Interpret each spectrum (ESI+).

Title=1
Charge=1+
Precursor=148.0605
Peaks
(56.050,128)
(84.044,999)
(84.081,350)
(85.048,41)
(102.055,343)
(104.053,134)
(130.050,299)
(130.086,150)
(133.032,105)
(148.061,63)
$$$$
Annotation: The ion is C5H10NO4+. Likely class: Carboxylic acids and derivatives. May be an in-source fragment. RT = 16 s.
Peak formulas, by exact mass: 56.050: C3H6N+ (C2H4O4 lost) | 84.044: C4H6NO+ (CH2O2 + H2O lost) | 102.055: C4H8NO2+ (CH2O2 lost) | 130.050: C5H8NO3+ (H2O lost) | 148.061: C5H10NO4+ precursor

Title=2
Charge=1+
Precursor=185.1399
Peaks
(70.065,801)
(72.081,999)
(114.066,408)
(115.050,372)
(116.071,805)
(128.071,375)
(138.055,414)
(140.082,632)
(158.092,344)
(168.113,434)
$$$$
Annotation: The ion is C8H17N4O+. This ion alone may not settle the call. RT = 15 s.
Peak formulas, by exact mass: 70.065: C4H8N+ (C4H9N3O lost) | 72.081: C4H10N+ (C4H7N3O lost) | 114.066: C4H8N3O+ (C4H9N lost) | 140.082: C6H10N3O+ (C2H7N lost) | 168.113: C8H14N3O+ (NH3 lost)

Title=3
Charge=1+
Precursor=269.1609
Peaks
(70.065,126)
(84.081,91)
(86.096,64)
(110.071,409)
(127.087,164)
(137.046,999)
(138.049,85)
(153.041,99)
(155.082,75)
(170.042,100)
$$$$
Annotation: Ion C12H21N4O3+, likely [M+H]+ of C12H20N4O3; structure open. Likely class: Carboxylic acids and derivatives. RT = 21 s.
Structure candidates for C12H20N4O3 [M+H]+, most likely first: Histidinyl-Isoleucine, CCC(C)C(NC(=O)C(N)Cc1c[nH]cn1)C(=O)O (0.12) | Histidinyl-Leucine, CC(C)CC(NC(=O)C(N)Cc1c[nH]cn1)C(=O)O (0.10) | not listed (0.78)
Peak formulas, by exact mass: 70.065: C4H8N+ (C8H13N3O3 lost) | 84.081: C5H10N+ (C7H11N3O3 lost) | 86.096: C5H12N+ (C7H9N3O3 lost) | 110.071: C5H8N3+ (C7H13NO3 lost) | 127.087: C6H11N2O+ (C6H10N2O2 lost) | 137.046: C5H5N4O+ (C7H16O2 lost) | 153.041: C5H5N4O2+ (C7H16O lost) | 155.082: C7H11N2O2+ (C5H10N2O lost)

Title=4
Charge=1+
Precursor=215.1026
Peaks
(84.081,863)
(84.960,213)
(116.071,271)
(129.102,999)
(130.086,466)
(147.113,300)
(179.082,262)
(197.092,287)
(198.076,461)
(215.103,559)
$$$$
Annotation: Ion C9H15N2O4+, likely [M+H]+ of C9H14N2O4; structure open. RT = 20 s.
Structure candidates for C9H14N2O4 [M+H]+, most likely first: 1-(5-methylpyrazin-2-yl)butane-1,2,3,4-tetrol, Cc1cnc(C(O)C(O)C(O)CO)cn1 (0.06) | 1-(6-methylpyrazin-2-yl)butane-1,2,3,4-tetrol, Cc1cncc(C(O)C(O)C(O)CO)n1 (0.04) | not listed (0.90)
Peak formulas, by exact mass: 84.081: C5H10N+ (C4H5NO4 lost) | 116.071: C5H10NO2+ (C4H5NO2 lost) | 129.102: C6H13N2O+ (C3H2O3 lost) | 130.086: C6H12NO2+ (C3H3NO2 lost) | 179.082: C9H11N2O2+ (2 H2O lost) | 197.092: C9H13N2O3+ (H2O lost) | 198.076: C9H12NO4+ (NH3 lost) | 215.103: C9H15N2O4+ precursor

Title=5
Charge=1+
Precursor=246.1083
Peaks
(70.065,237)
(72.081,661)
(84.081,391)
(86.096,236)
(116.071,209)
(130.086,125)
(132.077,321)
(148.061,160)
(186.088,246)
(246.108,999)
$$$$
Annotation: The ion is C9H16N3O5+. RT = 18 s.
Peak formulas, by exact mass: 70.065: C4H8N+ (C5H8N2O5 lost) | 72.081: C4H10N+ (C5H6N2O5 lost) | 84.081: C5H10N+ (C4H6N2O5 lost) | 86.096: C5H12N+ (C4H4N2O5 lost) | 116.071: C5H10NO2+ (C4H6N2O3 lost) | 130.086: C6H12NO2+ (C3H4N2O3 lost) | 132.077: C4H10N3O2+ (C5H6O3 lost) | 148.061: C5H10NO4+ (C4H6N2O lost) | 186.088: C7H12N3O3+ (C2H4O2 lost) | 246.108: C9H16N3O5+ precursor

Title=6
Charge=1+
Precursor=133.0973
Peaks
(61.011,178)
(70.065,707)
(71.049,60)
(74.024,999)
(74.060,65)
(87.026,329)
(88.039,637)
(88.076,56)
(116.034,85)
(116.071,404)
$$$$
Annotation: The ion is C5H13N2O2+. Likely class: Carboxylic acids and derivatives. RT = 15 s.
Peak formulas, by exact mass: 70.065: C4H8N+ (CH5NO2 lost) | 71.049: C4H7O+ (CH6N2O lost) | 74.024: C2H4NO2+ (C3H9N lost) | 74.060: C3H8NO+ (C2H5NO lost) | 88.039: C3H6NO2+ (C2H7N lost) | 88.076: C4H10NO+ (CH3NO lost) | 116.071: C5H10NO2+ (NH3 lost)

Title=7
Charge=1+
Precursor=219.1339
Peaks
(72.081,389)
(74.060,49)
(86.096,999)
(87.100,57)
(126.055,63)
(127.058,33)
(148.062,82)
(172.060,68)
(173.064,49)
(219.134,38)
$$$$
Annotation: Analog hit: Leu-Glu | CC(C)CC(N)C(=O)NC(CCC(=O)O)C(=O)O | [M+H]+ | delta -42.0106 | -C2H2O. So [M+H]+ of C9H18N2O4. Treat the relationship as a lead only. RT = 19 s.
Peak formulas, by exact mass: 72.081: C4H10N+ (C5H9NO4 lost) | 74.060: C3H8NO+ (C6H11NO3 lost) | 86.096: C5H12N+ (C4H7NO4 lost) | 219.134: C9H19N2O4+ precursor

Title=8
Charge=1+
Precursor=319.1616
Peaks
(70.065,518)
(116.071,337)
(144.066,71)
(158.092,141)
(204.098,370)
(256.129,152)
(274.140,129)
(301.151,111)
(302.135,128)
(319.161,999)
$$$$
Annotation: Ion C12H23N4O6+, likely [M+H]+ of C12H22N4O6; structure open. Likely class: Carboxylic acids and derivatives. RT = 16 s.
Structure candidates for C12H22N4O6 [M+H]+, most likely first: Imidazolone A, NC(CCCN=C1NC(=O)C(CC(O)C(O)CO)N1)C(=O)O (0.32) | NC1=NC(CC(O)C(O)CO)C(=O)N1CCCC(N)C(=O)O (0.09) | N=C1NC(=O)C(CC(O)C(O)CO)N1CCCC(N)C(=O)O (0.07) | CC1(O)NC(=NCCCC(N)C(=O)O)NC(C)(C(=O)O)C1O (0.04) | not listed (0.48)
Peak formulas, by exact mass: 70.065: C4H8N+ | 116.071: C5H10NO2+ | 144.066: C6H10NO3+ (C6H13N3O3 lost) | 158.092: C6H12N3O2+ (C6H11NO4 lost) | 204.098: C7H14N3O4+ (C5H9NO2 lost) | 256.129: C11H18N3O4+ (CH5NO2 lost) | 274.140: C11H20N3O5+ (CH3NO lost) | 301.151: C12H21N4O5+ (H2O lost) | 302.135: C12H20N3O6+ (NH3 lost) | 319.161: C12H23N4O6+ precursor

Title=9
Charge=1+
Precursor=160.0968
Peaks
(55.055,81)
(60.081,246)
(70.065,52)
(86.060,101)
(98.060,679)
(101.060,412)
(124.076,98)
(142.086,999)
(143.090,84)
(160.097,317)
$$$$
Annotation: Ion C7H14NO3+, likely [M+H]+ of C7H13NO3; structure open. RT = 23 s.
Structure candidates for C7H13NO3 [M+H]+, most likely first: C2:0 N-Acyl 5-aminovaleric acid, CC(=O)NCCCCC(=O)O (0.28) | 1-(2,3-dihydroxypropyl)pyrrolidin-2-one, O=C1CCCN1CC(O)CO (in silico) (0.03) | not listed (0.69)
Peak formulas, by exact mass: 55.055: C4H7+ (C3H7NO3 lost) | 60.081: C3H10N+ (C4H4O3 lost) | 70.065: C4H8N+ (C3H6O3 lost) | 86.060: C4H8NO+ (C3H6O2 lost) | 98.060: C5H8NO+ (C2H6O2 lost) | 101.060: C5H9O2+ (C2H5NO lost) | 124.076: C7H10NO+ (2 H2O lost) | 142.086: C7H12NO2+ (H2O lost) | 160.097: C7H14NO3+ precursor

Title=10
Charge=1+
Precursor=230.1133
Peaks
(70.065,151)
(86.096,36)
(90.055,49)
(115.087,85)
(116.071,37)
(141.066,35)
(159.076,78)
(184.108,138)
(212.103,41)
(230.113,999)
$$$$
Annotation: Ion C9H16N3O4+, likely [M+H]+ of C9H15N3O4; structure open. RT = 23 s.
Peak formulas, by exact mass: 70.065: C4H8N+ (C5H8N2O4 lost) | 86.096: C5H12N+ (C4H4N2O4 lost) | 90.055: C3H8NO2+ (C6H8N2O2 lost) | 115.087: C5H11N2O+ (C4H5NO3 lost) | 116.071: C5H10NO2+ (C4H6N2O2 lost) | 141.066: C6H9N2O2+ (C3H7NO2 lost) | 159.076: C6H11N2O3+ (C3H5NO lost) | 184.108: C8H14N3O2+ (CH2O2 lost) | 212.103: C9H14N3O3+ (H2O lost) | 230.113: C9H16N3O4+ precursor

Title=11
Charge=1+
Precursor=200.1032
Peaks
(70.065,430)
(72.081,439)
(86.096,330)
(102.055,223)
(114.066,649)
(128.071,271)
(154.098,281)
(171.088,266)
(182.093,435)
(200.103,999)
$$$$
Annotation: Tentative composition C8H14N3O3+. RT = 21 s.
Peak formulas, by exact mass: 70.065: C4H8N+ (C4H6N2O3 lost) | 72.081: C4H10N+ (C4H4N2O3 lost) | 86.096: C5H12N+ (C3H2N2O3 lost) | 102.055: C4H8NO2+ (C4H6N2O lost) | 114.066: C4H8N3O+ (C4H6O2 lost) | 128.071: C6H10NO2+ (C2H4N2O lost) | 154.098: C7H12N3O+ (CH2O2 lost) | 182.093: C8H12N3O2+ (H2O lost) | 200.103: C8H14N3O3+ precursor

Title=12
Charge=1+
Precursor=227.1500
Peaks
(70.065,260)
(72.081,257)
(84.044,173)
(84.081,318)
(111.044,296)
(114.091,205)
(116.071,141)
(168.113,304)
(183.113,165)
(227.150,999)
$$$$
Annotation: The ion is C10H19N4O2+. This ion alone may not settle the call. RT = 24 s.
Peak formulas, by exact mass: 70.065: C4H8N+ (C6H11N3O2 lost) | 72.081: C4H10N+ (C6H9N3O2 lost) | 84.044: C4H6NO+ (C6H13N3O lost) | 84.081: C5H10N+ (C5H9N3O2 lost) | 111.044: C6H7O2+ (C4H12N4 lost) | 114.091: C6H12NO+ (C4H7N3O lost) | 116.071: C5H10NO2+ (C5H9N3 lost) | 168.113: C8H14N3O+ (C2H5NO lost) | 183.113: C9H15N2O2+ (CH4N2 lost) | 227.150: C10H19N4O2+ precursor

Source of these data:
Organism or sample type: Homo sapiens
Instrument: Q Exactive
Preparation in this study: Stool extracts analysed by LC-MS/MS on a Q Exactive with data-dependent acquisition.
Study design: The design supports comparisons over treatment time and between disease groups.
This injection: material: feces; time: week 2; clinical group: Crohn's disease
Dataset: Untargeted Metabolomics Samples UCSD
MassIVE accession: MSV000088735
